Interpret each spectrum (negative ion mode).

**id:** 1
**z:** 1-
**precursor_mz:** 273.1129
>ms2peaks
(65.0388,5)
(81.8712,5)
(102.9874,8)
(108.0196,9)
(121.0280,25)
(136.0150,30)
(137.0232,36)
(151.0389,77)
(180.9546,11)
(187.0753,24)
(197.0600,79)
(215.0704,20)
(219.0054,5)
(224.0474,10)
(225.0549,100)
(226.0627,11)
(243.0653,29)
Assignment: C16H17O4-; most likely C16H18O4 as [M-H]-. No structure assigned.
Peak formulas, by exact mass: m/z 65.0388 C5H5- | m/z 197.0600 C13H9O2- | m/z 215.0704 C13H11O3- | m/z 225.0549 C14H9O3- | m/z 226.0627 C14H10O3-• | m/z 243.0653 C14H11O4-

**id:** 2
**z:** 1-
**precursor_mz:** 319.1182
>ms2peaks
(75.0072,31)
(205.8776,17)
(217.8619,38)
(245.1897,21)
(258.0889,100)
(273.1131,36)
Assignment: The ion is C17H19O6-.
Peak formulas, by exact mass: m/z 258.0889 C15H14O4-• | m/z 273.1131 C16H17O4-

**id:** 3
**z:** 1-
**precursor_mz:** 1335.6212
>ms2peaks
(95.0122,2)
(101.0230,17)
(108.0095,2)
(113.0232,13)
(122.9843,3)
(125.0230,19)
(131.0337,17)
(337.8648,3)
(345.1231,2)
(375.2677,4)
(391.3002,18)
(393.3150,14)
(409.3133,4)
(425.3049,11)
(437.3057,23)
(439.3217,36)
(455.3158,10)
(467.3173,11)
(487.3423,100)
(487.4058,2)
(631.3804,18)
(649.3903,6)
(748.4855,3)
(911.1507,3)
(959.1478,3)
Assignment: The ion is C63H99O30-.
Peak formulas, by exact mass: m/z 391.3002 C28H39O- | m/z 425.3049 C28H41O3- | m/z 437.3057 C29H41O3- | m/z 439.3217 C29H43O3- | m/z 455.3158 C29H43O4- | m/z 467.3173 C30H43O4- | m/z 487.3423 C30H47O5-
Structure candidates for C63H100O30 [M-H]-, most likely first: CC1OC(OC2C(OC(=O)C34CCC(C)(C)CC3C3=CCC5C6(C)CC(O)C(OC7OC(CO)C(O)C(O)C7OC7OCC(O)C(O)C7O)C(C)(CO)C6CCC5(C)C3(C)CC4)OCC(O)C2O)C(O)C(OC2OCC(O)C(O)C2O)C1OC(=O)CC(C)(O)CC(=O)O (0.38) | none of these (0.62)

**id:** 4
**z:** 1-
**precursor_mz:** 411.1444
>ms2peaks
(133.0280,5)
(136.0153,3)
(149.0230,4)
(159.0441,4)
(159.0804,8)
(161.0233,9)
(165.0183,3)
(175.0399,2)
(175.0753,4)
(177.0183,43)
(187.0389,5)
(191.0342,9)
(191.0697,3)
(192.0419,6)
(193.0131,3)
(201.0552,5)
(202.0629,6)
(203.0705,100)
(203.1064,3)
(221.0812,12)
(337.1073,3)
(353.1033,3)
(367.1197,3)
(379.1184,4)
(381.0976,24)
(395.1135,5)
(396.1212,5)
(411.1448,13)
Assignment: C23H23O7-; most likely C23H24O7 as [M-H]-. No structure assigned.
Peak formulas, by exact mass: m/z 191.0342 C10H7O4- | m/z 201.0552 C12H9O3- | m/z 203.0705 C12H11O3- | m/z 221.0812 C12H13O4- | m/z 379.1184 C22H19O6- | m/z 381.0976 C21H17O7- | m/z 395.1135 C22H19O7- | m/z 411.1448 C23H23O7- precursor
Structure candidates for C23H24O7 [M-H]-, most likely first: COc1cc2c(cc1OC)C1C(=O)c3ccc(O)c(CC=C(C)C)c3OC1C(O)O2 (in silico) (0.12) | none of these (0.88)
